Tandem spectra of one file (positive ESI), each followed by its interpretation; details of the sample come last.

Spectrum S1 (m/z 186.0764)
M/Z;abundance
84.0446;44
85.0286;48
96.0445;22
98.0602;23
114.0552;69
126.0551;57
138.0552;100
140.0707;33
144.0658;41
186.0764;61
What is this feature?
Composition C8H12NO4+; not identified further. It comes off at 3.4 min.
Assigned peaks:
- m/z 186.0764 C8H12NO4+ precursor
- m/z 144.0658 C6H10NO3+ (C2H2O lost)
- m/z 140.0707 C7H10NO2+ (CH2O2 lost)
- m/z 138.0552 C7H8NO2+ (CH4O2 lost)
- m/z 126.0551 C6H8NO2+ (C2H4O2 lost)
- m/z 114.0552 C5H8NO2+ (C3H4O2 lost)
- m/z 98.0602 C5H8NO+ (C3H4O3 lost)
- m/z 96.0445 C5H6NO+ (C3H6O3 lost)
- m/z 85.0286 C4H5O2+
- m/z 84.0446 C4H6NO+

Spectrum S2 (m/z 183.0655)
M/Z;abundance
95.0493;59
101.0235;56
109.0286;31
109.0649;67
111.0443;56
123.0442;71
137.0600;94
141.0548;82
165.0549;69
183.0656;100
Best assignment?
C9H11O4+; most likely C9H10O4 as [M+H]+. No structure assigned. It comes off at 3.5 min.
Assigned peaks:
- m/z 183.0656 C9H11O4+ precursor
- m/z 165.0549 C9H9O3+ (H2O lost)
- m/z 141.0548 C7H9O3+ (C2H2O lost)
- m/z 137.0600 C8H9O2+ (CH2O2 lost)
- m/z 123.0442 C7H7O2+ (C2H4O2 lost)
- m/z 111.0443 C6H7O2+ (C3H4O2 lost)
- m/z 109.0649 C7H9O+ (C2H2O3 lost)
- m/z 109.0286 C6H5O2+ (C3H6O2 lost)
- m/z 101.0235 C4H5O3+ (C5H6O lost)
- m/z 95.0493 C6H7O+ (C3H4O3 lost)

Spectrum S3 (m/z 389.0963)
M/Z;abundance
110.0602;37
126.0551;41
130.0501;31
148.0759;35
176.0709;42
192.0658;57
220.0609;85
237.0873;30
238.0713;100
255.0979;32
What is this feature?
C11H22N2O11P+; most likely C11H21N2O11P as [M+H]+. No structure assigned. It comes off at 3.5 min.
Assigned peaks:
- m/z 192.0658 C10H10NO3+
- m/z 176.0709 C10H10NO2+
- m/z 148.0759 C9H10NO+
- m/z 130.0501 C5H8NO3+
- m/z 126.0551 C6H8NO2+
- m/z 110.0602 C6H8NO+
Candidates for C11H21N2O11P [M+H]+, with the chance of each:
- NC(=O)CCC(NCC(=O)C(O)C(O)C(O)COP(=O)(O)O)C(=O)O (in silico), p=0.11
- NC(=O)CCC(N)C(=O)OCC(=O)C(O)C(O)C(O)COP(=O)(O)O, p=0.04
- not listed, p=0.85

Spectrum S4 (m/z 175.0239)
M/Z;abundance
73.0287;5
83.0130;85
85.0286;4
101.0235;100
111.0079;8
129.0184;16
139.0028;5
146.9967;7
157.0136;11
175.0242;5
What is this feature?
Composition C6H7O6+; not identified further. It comes off at 3.6 min.
Assigned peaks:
- m/z 175.0242 C6H7O6+ precursor
- m/z 157.0136 C6H5O5+ (H2O lost)
- m/z 129.0184 C5H5O4+ (CH2O2 lost)
- m/z 111.0079 C5H3O3+ (CH2O2 + H2O lost)
- m/z 101.0235 C4H5O3+ (C2H2O3 lost)
- m/z 85.0286 C4H5O2+ (C2H2O4 lost)
- m/z 83.0130 C4H3O2+ (C2H4O4 lost)
- m/z 73.0287 C3H5O2+

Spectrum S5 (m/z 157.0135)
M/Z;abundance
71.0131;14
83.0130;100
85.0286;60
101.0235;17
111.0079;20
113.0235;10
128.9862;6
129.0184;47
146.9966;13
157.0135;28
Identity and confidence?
Composition C6H5O5+; not identified further. It comes off at 3.6 min.
Assigned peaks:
- m/z 157.0135 C6H5O5+ precursor
- m/z 129.0184 C5H5O4+ (CO lost)
- m/z 113.0235 C5H5O3+ (CO2 lost)
- m/z 111.0079 C5H3O3+ (CH2O2 lost)
- m/z 101.0235 C4H5O3+ (C2O2 lost)
- m/z 85.0286 C4H5O2+ (C2O3 lost)
- m/z 83.0130 C4H3O2+ (C2H2O3 lost)
- m/z 71.0131 C3H3O2+ (C3H2O3 lost)

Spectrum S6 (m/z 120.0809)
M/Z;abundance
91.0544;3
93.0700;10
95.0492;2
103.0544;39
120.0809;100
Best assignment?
Composition C8H10N+; not identified further. Class: Organonitrogen compounds. It comes off at 3.6 min.
Assigned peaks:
- m/z 120.0809 C8H10N+ precursor
- m/z 103.0544 C8H7+ (NH3 lost)
- m/z 93.0700 C7H9+ (HCN lost)
- m/z 91.0544 C7H7+ (CH3N lost)

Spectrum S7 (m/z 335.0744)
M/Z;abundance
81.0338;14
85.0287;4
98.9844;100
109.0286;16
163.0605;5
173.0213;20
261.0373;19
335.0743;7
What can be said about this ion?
C9H20O11P+; most likely C9H19O11P as [M+H]+. No structure assigned. It comes off at 3.7 min.
Assigned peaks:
- m/z 335.0743 C9H20O11P+ precursor
- m/z 261.0373 C6H14O9P+ (C3H6O2 lost)
- m/z 173.0213 C3H10O6P+
- m/z 163.0605 C6H11O5+
- m/z 109.0286 C6H5O2+
- m/z 98.9844 H4O4P+
- m/z 85.0287 C4H5O2+
- m/z 81.0338 C5H5O+
Candidates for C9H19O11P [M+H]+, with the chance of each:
- Glycerylphosphoinositol, O=P(O)(OCC(O)CO)OC1C(O)C(O)C(O)C(O)C1O, p=0.39
- O=P(O)(OCC(O)CO)OC1OC(CO)C(O)C(O)C1O, p=0.04
- O=P(O)(OC(CO)CO)OC1C(O)C(O)C(O)C(O)C1O (in silico), p=0.03
- not listed, p=0.54

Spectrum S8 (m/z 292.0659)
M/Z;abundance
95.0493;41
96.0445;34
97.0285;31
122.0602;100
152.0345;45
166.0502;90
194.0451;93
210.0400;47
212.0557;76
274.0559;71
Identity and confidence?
Level 4: C10H14NO9+. It comes off at 3.7 min.
Assigned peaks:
- m/z 274.0559 C10H12NO8+ (H2O lost)
- m/z 212.0557 C9H10NO5+ (CH4O4 lost)
- m/z 210.0400 C9H8NO5+ (CH6O4 lost)
- m/z 194.0451 C9H8NO4+ (CH6O5 lost)
- m/z 166.0502 C8H8NO3+
- m/z 152.0345 C7H6NO3+
- m/z 122.0602 C7H8NO+
- m/z 97.0285 C5H5O2+
- m/z 96.0445 C5H6NO+
- m/z 95.0493 C6H7O+

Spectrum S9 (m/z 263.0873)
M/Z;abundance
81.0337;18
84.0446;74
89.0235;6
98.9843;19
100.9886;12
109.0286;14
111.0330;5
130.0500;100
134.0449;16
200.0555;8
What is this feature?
C9H15N2O7+; most likely C9H14N2O7 as [M+H]+. No structure assigned. It comes off at 3.7 min.
Assigned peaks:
- m/z 200.0555 C8H10NO5+ (CH5NO2 lost)
- m/z 134.0449 C4H8NO4+
- m/z 130.0500 C5H8NO3+
- m/z 109.0286 C6H5O2+
- m/z 89.0235 C3H5O3+
- m/z 84.0446 C4H6NO+
- m/z 81.0337 C5H5O+

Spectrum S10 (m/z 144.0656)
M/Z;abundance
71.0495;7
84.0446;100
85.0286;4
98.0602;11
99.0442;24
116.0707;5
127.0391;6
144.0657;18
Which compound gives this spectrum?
Composition C6H10NO3+; not identified further. It comes off at 3.7 min.
Assigned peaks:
- m/z 144.0657 C6H10NO3+ precursor
- m/z 127.0391 C6H7O3+ (NH3 lost)
- m/z 116.0707 C5H10NO2+ (CO lost)
- m/z 99.0442 C5H7O2+ (CH3NO lost)
- m/z 98.0602 C5H8NO+ (CH2O2 lost)
- m/z 85.0286 C4H5O2+ (C2H5NO lost)
- m/z 84.0446 C4H6NO+ (C2H4O2 lost)
- m/z 71.0495 C4H7O+ (C2H3NO2 lost)
Candidates, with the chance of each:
- Glutamic acid gamma methyl ester, COC(=O)CCC(N)C(=O)O as [M+H-H2O]+, p=0.38
- 3-aminoadipic acid, NC(CCC(=O)O)CC(=O)O as [M+H-H2O]+, p=0.05
- Aminoadipate, NC(CCCC(=O)O)C(=O)O as [M+H-H2O]+, p=0.04
- methyl glutamate, COC(=O)C(N)CCC(=O)O as [M+H-H2O]+, p=0.04
- Methyl L-pyroglutamate, COC(=O)C1CCC(O)=N1 as [M+H]+, p=0.03
- not listed, p=0.46

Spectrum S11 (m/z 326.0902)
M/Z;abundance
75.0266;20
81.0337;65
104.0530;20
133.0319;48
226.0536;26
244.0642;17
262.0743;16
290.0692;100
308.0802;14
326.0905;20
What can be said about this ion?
C11H20NO8S+; most likely C11H19NO8S as [M+H]+. No structure assigned. It comes off at 3.8 min.
Assigned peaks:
- m/z 326.0905 C11H20NO8S+ precursor
- m/z 308.0802 C11H18NO7S+ (H2O lost)
- m/z 290.0692 C11H16NO6S+ (2 H2O lost)
- m/z 262.0743 C10H16NO5S+ (CH2O2 + H2O lost)
- m/z 244.0642 C10H14NO4S+ (CH6O4 lost)
- m/z 226.0536 C10H12NO3S+
- m/z 133.0319 C5H9O2S+
- m/z 104.0530 C4H10NS+
- m/z 81.0337 C5H5O+
- m/z 75.0266 C3H7S+
Candidates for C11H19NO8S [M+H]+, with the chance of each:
- CSCCC(NC(=O)C1OC(O)C(O)C(O)C1O)C(=O)O (in silico), p=0.17
- not listed, p=0.83

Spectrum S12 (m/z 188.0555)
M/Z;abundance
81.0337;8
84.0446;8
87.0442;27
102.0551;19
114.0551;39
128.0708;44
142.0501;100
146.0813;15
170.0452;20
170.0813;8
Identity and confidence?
Composition C7H10NO5+; not identified further. It comes off at 3.8 min.
Assigned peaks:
- m/z 170.0452 C7H8NO4+ (H2O lost)
- m/z 142.0501 C6H8NO3+ (CH2O2 lost)
- m/z 114.0551 C5H8NO2+ (C2H2O3 lost)
- m/z 102.0551 C4H8NO2+ (C3H2O3 lost)
- m/z 87.0442 C4H7O2+
- m/z 84.0446 C4H6NO+
- m/z 81.0337 C5H5O+
Candidates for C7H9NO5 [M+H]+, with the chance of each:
- Macpca, O=C(O)CC(=O)NC1(C(=O)O)CC1, p=0.22
- not listed, p=0.78

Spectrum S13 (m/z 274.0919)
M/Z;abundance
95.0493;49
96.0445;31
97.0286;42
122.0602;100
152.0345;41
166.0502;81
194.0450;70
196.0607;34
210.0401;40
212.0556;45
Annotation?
Composition C11H16NO7+; not identified further. It comes off at 3.8 min.
Assigned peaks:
- m/z 212.0556 C9H10NO5+ (C2H6O2 lost)
- m/z 210.0401 C9H8NO5+ (C2H8O2 lost)
- m/z 196.0607 C9H10NO4+ (C2H6O3 lost)
- m/z 194.0450 C9H8NO4+ (C2H8O3 lost)
- m/z 166.0502 C8H8NO3+
- m/z 152.0345 C7H6NO3+
- m/z 122.0602 C7H8NO+
- m/z 97.0286 C5H5O2+
- m/z 96.0445 C5H6NO+
- m/z 95.0493 C6H7O+
Candidates, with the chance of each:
- 5-N-Acetyl-2-deoxy-2,3-didehydro-neuraminic acid, CC(=O)NC1C(O)C=C(C(=O)O)OC1C(O)C(O)CO as [M+H-H2O]+, p=0.30
- CC1=NC2C(C=C(C(=O)O)OC2C(O)C(O)CO)O1 as [M+H]+, p=0.05
- not listed, p=0.65

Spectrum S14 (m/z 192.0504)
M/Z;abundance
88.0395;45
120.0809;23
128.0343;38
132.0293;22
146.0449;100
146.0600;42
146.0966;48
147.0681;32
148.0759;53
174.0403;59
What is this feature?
C6H10NO6+; most likely C6H9NO6 as [M+H]+. No structure assigned. It comes off at 3.8 min.
Assigned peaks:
- m/z 174.0403 C6H8NO5+ (H2O lost)
- m/z 146.0449 C5H8NO4+ (CH2O2 lost)
- m/z 132.0293 C4H6NO4+ (C2H4O2 lost)
- m/z 128.0343 C5H6NO3+ (CH2O2 + H2O lost)
- m/z 88.0395 C3H6NO2+
Candidates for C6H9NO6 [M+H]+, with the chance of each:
- 2-amino-3-(2-carboxyacetyl)oxypropanoic acid, NC(COC(=O)CC(=O)O)C(=O)O, p=0.15
- O=C(O)CC(=O)NC(CO)C(=O)O (in silico), p=0.07
- not listed, p=0.78

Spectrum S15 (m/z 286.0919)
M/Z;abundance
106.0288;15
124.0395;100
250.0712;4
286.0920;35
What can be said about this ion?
Composition C12H16NO7+; not identified further. Class: Pyridines and derivatives. It comes off at 3.8 min.
Assigned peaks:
- m/z 286.0920 C12H16NO7+ precursor
- m/z 250.0712 C12H12NO5+ (2 H2O lost)
- m/z 124.0395 C6H6NO2+
- m/z 106.0288 C6H4NO+
Candidates, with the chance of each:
- Buchananine, O=C(OCC1OC(O)C(O)C(O)C1O)c1cccnc1 as [M+H]+, p=0.25
- O=CC(O)C(O)C(O)C(O)COC(=O)c1ccncc1 as [M+H]+, p=0.06
- O=CC(O)C(O)C(O)C(O)COC(=O)c1cccnc1 as [M+H]+, p=0.05
- N-Glucosylnicotinate, O=C(O)c1ccc[n+](C2OC(CO)C(O)C(O)C2O)c1 as [M]+, p=0.03
- not listed, p=0.61

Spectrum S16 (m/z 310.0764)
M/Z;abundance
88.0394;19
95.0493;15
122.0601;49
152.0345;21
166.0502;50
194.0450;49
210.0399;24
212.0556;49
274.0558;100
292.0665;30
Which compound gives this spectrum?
Tentative composition C10H16NO10+. It comes off at 3.8 min.
Assigned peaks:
- m/z 292.0665 C10H14NO9+ (H2O lost)
- m/z 274.0558 C10H12NO8+ (2 H2O lost)
- m/z 212.0556 C9H10NO5+ (CH6O5 lost)
- m/z 210.0399 C9H8NO5+
- m/z 194.0450 C9H8NO4+
- m/z 166.0502 C8H8NO3+
- m/z 152.0345 C7H6NO3+
- m/z 122.0601 C7H8NO+
- m/z 95.0493 C6H7O+
- m/z 88.0394 C3H6NO2+

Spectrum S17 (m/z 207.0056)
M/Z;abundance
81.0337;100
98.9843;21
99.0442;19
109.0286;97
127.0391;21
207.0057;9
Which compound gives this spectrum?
Composition C6H8O6P+; not identified further. It comes off at 4.0 min.
Assigned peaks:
- m/z 207.0057 C6H8O6P+ precursor
- m/z 127.0391 C6H7O3+ (HPO3 lost)
- m/z 109.0286 C6H5O2+ (H3PO4 lost)
- m/z 99.0442 C5H7O2+
- m/z 98.9843 H4O4P+
- m/z 81.0337 C5H5O+

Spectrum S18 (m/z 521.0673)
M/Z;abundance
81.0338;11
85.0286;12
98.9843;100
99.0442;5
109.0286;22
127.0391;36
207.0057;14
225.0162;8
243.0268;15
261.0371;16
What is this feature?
Composition C12H27O18P2+; not identified further. Class: Organooxygen compounds. It comes off at 4.0 min.
Assigned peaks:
- m/z 261.0371 C6H14O9P+
- m/z 243.0268 C6H12O8P+
- m/z 225.0162 C6H10O7P+
- m/z 207.0057 C6H8O6P+
- m/z 127.0391 C6H7O3+
- m/z 109.0286 C6H5O2+
- m/z 99.0442 C5H7O2+
- m/z 98.9843 H4O4P+
- m/z 85.0286 C4H5O2+
- m/z 81.0338 C5H5O+
Candidates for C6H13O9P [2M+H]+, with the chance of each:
- Glucose 6-phosphate, O=P(O)(O)OCC1OC(O)C(O)C(O)C1O, p=0.38
- not listed, p=0.62

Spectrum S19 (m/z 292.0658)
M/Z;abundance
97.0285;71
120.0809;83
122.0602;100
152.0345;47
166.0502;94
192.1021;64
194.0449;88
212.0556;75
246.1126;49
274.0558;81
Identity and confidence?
Level 4: C10H14NO9+. It comes off at 4.1 min.
Assigned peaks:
- m/z 274.0558 C10H12NO8+ (H2O lost)
- m/z 212.0556 C9H10NO5+ (CH4O4 lost)
- m/z 194.0449 C9H8NO4+ (CH6O5 lost)
- m/z 166.0502 C8H8NO3+
- m/z 152.0345 C7H6NO3+
- m/z 122.0602 C7H8NO+
- m/z 97.0285 C5H5O2+

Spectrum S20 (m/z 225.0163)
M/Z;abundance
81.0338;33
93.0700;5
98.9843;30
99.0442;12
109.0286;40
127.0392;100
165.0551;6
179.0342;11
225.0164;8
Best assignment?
Composition C6H10O7P+; not identified further. It comes off at 4.2 min.
Assigned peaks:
- m/z 225.0164 C6H10O7P+ precursor
- m/z 127.0392 C6H7O3+ (H3PO4 lost)
- m/z 109.0286 C6H5O2+
- m/z 99.0442 C5H7O2+
- m/z 98.9843 H4O4P+
- m/z 81.0338 C5H5O+
Candidates, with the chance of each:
- O=P1(O)OCC2OC(O)C(O)C(O)C2O1 as [M+H-H2O]+, p=0.06
- O=C1C=CC(C(O)COP(=O)(O)O)O1 as [M+H]+, p=0.04
- O=C1COP(=O)(O)OCC(O)C(O)C1O as [M+H-H2O]+, p=0.04
- not listed, p=0.86

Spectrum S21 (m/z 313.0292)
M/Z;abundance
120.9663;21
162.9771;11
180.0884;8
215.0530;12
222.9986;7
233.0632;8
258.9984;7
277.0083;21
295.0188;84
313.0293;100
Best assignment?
Level 3: related to the [M+Na]+ ion of Glucose 6-phosphate, O=P(O)(O)OCC1OC(O)C(O)C(O)C1O, with +CH2O (+30.0106 Da). Formula C7H15O10P, [M+Na]+. The scaffold is a hypothesis. It comes off at 4.2 min.
Assigned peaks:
- m/z 313.0293 C7H15NaO10P+ precursor
- m/z 295.0188 C7H13NaO9P+ (H2O lost)
- m/z 233.0632 C7H14NaO7+ (HPO3 lost)
- m/z 222.9986 C4H9NaO7P+ (C3H6O3 lost)
- m/z 215.0530 C7H12NaO6+ (H3PO4 lost)
- m/z 162.9771 C2H5NaO5P+

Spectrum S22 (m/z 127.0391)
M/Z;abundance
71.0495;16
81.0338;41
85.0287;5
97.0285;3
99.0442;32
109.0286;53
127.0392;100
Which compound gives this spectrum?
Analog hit: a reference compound | Cc1cc(O)c(C)o1 | [M+H]+ | delta +13.9793 | +O -H2. That gives C6H6O3 ([M+H]+). Likely change: CH2 oxidized to a carbonyl. The link is tentative. Possibly an in-source product of S20. It comes off at 4.2 min.
Assigned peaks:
- m/z 127.0392 C6H7O3+ precursor
- m/z 109.0286 C6H5O2+ (H2O lost)
- m/z 99.0442 C5H7O2+ (CO lost)
- m/z 85.0287 C4H5O2+ (C2H2O lost)
- m/z 81.0338 C5H5O+ (CH2O2 lost)
- m/z 71.0495 C4H7O+ (C2O2 lost)

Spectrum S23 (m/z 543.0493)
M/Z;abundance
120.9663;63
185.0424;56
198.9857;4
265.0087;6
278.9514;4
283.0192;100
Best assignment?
Composition C12H26NaO18P2+; not identified further. It comes off at 4.2 min.
Assigned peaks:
- m/z 283.0192 C6H13NaO9P+
- m/z 265.0087 C6H11NaO8P+
- m/z 185.0424 C6H10NaO5+

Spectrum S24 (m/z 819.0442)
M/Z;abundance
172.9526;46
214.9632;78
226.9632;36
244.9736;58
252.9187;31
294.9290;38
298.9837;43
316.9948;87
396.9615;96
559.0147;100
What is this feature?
Unassigned. It comes off at 4.3 min.

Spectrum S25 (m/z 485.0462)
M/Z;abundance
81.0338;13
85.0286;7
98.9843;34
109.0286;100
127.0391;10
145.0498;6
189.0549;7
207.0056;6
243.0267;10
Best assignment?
Composition C12H23O16P2+; not identified further. It comes off at 4.3 min.
Assigned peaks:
- m/z 243.0267 C6H12O8P+
- m/z 207.0056 C6H8O6P+
- m/z 189.0549 C11H9O3+
- m/z 145.0498 C6H9O4+
- m/z 127.0391 C6H7O3+
- m/z 109.0286 C6H5O2+
- m/z 98.9843 H4O4P+
- m/z 85.0286 C4H5O2+
- m/z 81.0338 C5H5O+
Candidates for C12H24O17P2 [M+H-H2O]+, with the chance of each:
- O=P(O)(O)OCC1OC(OC2C(COP(=O)(O)O)OC(O)C(O)C2O)C(O)C(O)C1O, p=0.14
- O=P(O)(O)OCC1OC(OP(=O)(O)OCC2OC(O)C(O)C(O)C2O)C(O)C(O)C1O, p=0.10
- not listed, p=0.76

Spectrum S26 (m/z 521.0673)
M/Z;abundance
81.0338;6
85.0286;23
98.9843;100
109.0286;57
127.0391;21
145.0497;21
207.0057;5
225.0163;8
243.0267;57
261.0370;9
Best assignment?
Composition C12H27O18P2+; not identified further. It comes off at 4.3 min.
Assigned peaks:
- m/z 261.0370 C6H14O9P+
- m/z 243.0267 C6H12O8P+
- m/z 225.0163 C6H10O7P+
- m/z 207.0057 C6H8O6P+
- m/z 145.0497 C6H9O4+
- m/z 127.0391 C6H7O3+
- m/z 109.0286 C6H5O2+
- m/z 98.9843 H4O4P+
- m/z 85.0286 C4H5O2+
- m/z 81.0338 C5H5O+

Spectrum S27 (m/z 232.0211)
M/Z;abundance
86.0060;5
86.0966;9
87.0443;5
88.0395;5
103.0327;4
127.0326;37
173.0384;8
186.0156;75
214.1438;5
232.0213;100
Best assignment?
C7H10N3O2S2+; most likely C7H9N3O2S2 as [M+H]+. No structure assigned. It comes off at 4.4 min.
Assigned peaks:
- m/z 232.0213 C7H10N3O2S2+ precursor
- m/z 186.0156 C6H8N3S2+ (CH2O2 lost)
- m/z 173.0384 C6H9N2O2S+ (CHNS lost)
- m/z 127.0326 C5H7N2S+
- m/z 103.0327 C3H7N2S+
- m/z 88.0395 C3H6NO2+
- m/z 87.0443 C4H7O2+
- m/z 86.0060 C3H4NS+
Candidates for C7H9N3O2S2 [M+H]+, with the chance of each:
- O=C(O)C1CSC(N2CCNC2=S)=N1 (in silico), p=0.13
- O=C(O)C1CSC(NC2=NCCS2)=N1 (in silico), p=0.03
- not listed, p=0.84

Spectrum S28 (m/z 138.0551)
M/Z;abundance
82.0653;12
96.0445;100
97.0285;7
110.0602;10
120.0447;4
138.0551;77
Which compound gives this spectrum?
Composition C7H8NO2+; not identified further. Possibly formed in the source. It comes off at 4.4 min.
Assigned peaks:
- m/z 138.0551 C7H8NO2+ precursor
- m/z 120.0447 C7H6NO+ (H2O lost)
- m/z 110.0602 C6H8NO+ (CO lost)
- m/z 97.0285 C5H5O2+ (C2H3N lost)
- m/z 96.0445 C5H6NO+ (C2H2O lost)
- m/z 82.0653 C5H8N+ (C2O2 lost)

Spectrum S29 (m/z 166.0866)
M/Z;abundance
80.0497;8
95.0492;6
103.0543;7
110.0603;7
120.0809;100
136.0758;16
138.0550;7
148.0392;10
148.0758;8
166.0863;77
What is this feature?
Composition C9H12NO2+; not identified further. It comes off at 4.4 min.
Assigned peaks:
- m/z 166.0863 C9H12NO2+ precursor
- m/z 148.0758 C9H10NO+ (H2O lost)
- m/z 138.0550 C7H8NO2+ (C2H4 lost)
- m/z 136.0758 C8H10NO+ (CH2O lost)
- m/z 120.0809 C8H10N+ (CH2O2 lost)
- m/z 110.0603 C6H8NO+ (C3H4O lost)
- m/z 103.0543 C8H7+ (CH5NO2 lost)
- m/z 95.0492 C6H7O+ (C3H5NO lost)
- m/z 80.0497 C5H6N+ (C4H6O2 lost)

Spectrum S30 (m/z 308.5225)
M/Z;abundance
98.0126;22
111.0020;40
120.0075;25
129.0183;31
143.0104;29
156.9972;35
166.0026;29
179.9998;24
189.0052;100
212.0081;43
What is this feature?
Not annotated. It comes off at 4.5 min.

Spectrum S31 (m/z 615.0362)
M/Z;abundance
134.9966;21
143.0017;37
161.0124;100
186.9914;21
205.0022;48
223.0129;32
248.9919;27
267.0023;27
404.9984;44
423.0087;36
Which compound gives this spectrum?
Not annotated. It comes off at 4.5 min.

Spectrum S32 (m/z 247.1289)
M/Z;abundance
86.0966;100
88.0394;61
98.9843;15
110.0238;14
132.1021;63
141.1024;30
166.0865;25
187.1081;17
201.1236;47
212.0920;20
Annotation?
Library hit: aspartylleucine; C10H18N2O5; [M+H]+; CC(C)CC(NC(=O)C(N)CC(=O)O)C(=O)O. Regioisomers cannot be ruled out by MS2. It comes off at 4.6 min.
Assigned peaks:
- m/z 212.0920 C10H14NO4+ (H2O + NH3 lost)
- m/z 201.1236 C9H17N2O3+ (CH2O2 lost)
- m/z 187.1081 C8H15N2O3+ (C2H4O2 lost)
- m/z 166.0865 C9H12NO2+ (CH7NO3 lost)
- m/z 141.1024 C7H13N2O+
- m/z 132.1021 C6H14NO2+
- m/z 110.0238 C5H4NO2+
- m/z 88.0394 C3H6NO2+
- m/z 86.0966 C5H12N+

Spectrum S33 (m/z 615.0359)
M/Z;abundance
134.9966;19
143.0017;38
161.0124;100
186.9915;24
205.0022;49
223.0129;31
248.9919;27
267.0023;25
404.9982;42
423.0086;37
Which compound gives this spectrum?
Unknown. It comes off at 4.6 min.

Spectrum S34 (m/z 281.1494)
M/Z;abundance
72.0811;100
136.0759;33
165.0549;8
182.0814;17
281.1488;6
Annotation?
Putatively Val-Tyr (C14H20N2O4, [M+H]+): CC(C)C(N)C(=O)NC(Cc1ccc(O)cc1)C(=O)O Stereochemistry is not determined. It comes off at 4.7 min.
Assigned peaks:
- m/z 281.1488 C14H21N2O4+ precursor
- m/z 182.0814 C9H12NO3+ (piece *NC(Cc1ccc(O)cc1)C(=O)O)
- m/z 165.0549 C9H9O3+ (piece *C(Cc1ccc(O)cc1)C(=O)O)
- m/z 136.0759 C8H10NO+ tyrosine immonium
- m/z 72.0811 C4H10N+ valine immonium

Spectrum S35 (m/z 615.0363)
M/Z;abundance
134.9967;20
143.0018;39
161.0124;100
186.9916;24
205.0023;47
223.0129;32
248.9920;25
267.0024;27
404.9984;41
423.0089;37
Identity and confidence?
No annotation. It comes off at 4.8 min.

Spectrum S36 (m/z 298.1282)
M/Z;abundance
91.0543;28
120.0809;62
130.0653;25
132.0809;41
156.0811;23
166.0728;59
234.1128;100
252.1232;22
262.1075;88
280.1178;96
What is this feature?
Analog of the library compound (O=CC(NC(Cc1ccccc1)C(=O)O)C(O)C(O)C(O)CO); mass difference -30.0106, -CH2O. Formula C14H19NO6, [M+H]+. The scaffold is a hypothesis. It comes off at 4.8 min.
Assigned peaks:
- m/z 280.1178 C14H18NO5+ (H2O lost)
- m/z 262.1075 C14H16NO4+ (2 H2O lost)
- m/z 252.1232 C13H18NO4+ (CH2O2 lost)
- m/z 234.1128 C13H16NO3+ (CH2O2 + H2O lost)
- m/z 156.0811 C11H10N+
- m/z 132.0809 C9H10N+
- m/z 130.0653 C9H8N+
- m/z 120.0809 C8H10N+
- m/z 91.0543 C7H7+

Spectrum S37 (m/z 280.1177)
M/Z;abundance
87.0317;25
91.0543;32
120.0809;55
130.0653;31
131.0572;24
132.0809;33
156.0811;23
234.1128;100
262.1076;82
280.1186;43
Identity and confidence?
Composition C14H18NO5+; not identified further. It comes off at 4.8 min.
Assigned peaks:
- m/z 280.1186 C14H18NO5+ precursor
- m/z 262.1076 C14H16NO4+ (H2O lost)
- m/z 234.1128 C13H16NO3+ (CH2O2 lost)
- m/z 156.0811 C11H10N+
- m/z 132.0809 C9H10N+
- m/z 130.0653 C9H8N+
- m/z 120.0809 C8H10N+
- m/z 91.0543 C7H7+

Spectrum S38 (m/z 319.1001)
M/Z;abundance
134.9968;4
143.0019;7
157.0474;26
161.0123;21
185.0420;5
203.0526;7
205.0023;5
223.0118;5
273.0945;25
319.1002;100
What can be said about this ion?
C11H20NaO9+; most likely C11H20O9 as [M+Na]+. No structure assigned. It comes off at 4.9 min.
Assigned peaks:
- m/z 319.1002 C11H20NaO9+ precursor
- m/z 273.0945 C10H18NaO7+ (CH2O2 lost)
- m/z 203.0526 C6H12NaO6+
- m/z 185.0420 C6H10NaO5+
- m/z 157.0474 C5H10NaO4+

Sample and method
Organism or sample type: Solanum lycopersicum
MS platform: Q Exactive
Material: Core
Extract: methanol-water (1:1)
Method: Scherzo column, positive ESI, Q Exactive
Data set: Tomato Endophyte Positive Mode
Tags: Tomato, Endophyte
